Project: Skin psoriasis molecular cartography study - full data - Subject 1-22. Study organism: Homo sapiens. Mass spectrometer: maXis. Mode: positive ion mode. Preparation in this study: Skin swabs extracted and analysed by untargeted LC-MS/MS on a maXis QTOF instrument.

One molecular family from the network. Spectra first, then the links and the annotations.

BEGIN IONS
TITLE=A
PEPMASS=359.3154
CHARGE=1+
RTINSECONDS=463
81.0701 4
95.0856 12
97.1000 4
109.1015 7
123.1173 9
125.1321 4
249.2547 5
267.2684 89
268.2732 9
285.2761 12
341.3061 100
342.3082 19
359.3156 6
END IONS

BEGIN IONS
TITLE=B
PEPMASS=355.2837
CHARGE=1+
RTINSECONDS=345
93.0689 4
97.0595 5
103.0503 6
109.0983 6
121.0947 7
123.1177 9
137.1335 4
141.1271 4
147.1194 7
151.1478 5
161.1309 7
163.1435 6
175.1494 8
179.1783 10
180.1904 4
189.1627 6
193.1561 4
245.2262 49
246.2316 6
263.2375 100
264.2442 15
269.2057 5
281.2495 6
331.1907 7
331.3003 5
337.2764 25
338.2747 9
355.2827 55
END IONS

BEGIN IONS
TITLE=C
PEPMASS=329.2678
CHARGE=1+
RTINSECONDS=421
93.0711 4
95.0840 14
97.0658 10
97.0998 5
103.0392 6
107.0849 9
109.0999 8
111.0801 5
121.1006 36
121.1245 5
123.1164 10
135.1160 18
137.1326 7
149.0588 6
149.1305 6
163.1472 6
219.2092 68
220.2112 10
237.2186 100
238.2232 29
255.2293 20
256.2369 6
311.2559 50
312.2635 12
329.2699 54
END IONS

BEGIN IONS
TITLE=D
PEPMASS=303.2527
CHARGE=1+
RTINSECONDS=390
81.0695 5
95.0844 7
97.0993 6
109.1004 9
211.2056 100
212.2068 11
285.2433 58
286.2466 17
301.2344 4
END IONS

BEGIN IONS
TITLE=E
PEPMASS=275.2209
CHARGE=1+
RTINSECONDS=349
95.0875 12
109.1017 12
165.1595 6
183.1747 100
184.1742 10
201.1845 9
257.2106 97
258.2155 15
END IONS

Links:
D = E +C2H4 (28.0317)
A = E +C6H12 (84.0945)
C = E +C4H6 (54.0468)
B = C +C2H2 (26.0159)

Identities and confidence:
E: Lipid MG 12:0 (C15H30O4, [M+H]+); chains and positions are not fixed.
D: C17H34O4, seen as [M+H]+: MG 14:0. The spectrum gives chain length, not branching or attachment site. (monoacylglycerol)
A: Ion formula C21H43O4+; adduct and structure open. Likely class: Glycerolipids. Confidence 1.00.
C: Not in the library, but it fragments like MG 18:2 offset by -26.0157 = -C2H2. Ion C19H37O4+, neutral C19H36O4. Likely change: C2H2 fewer. Treat the relationship as a lead only.
B: Ion formula C21H39O4+; adduct and structure open.
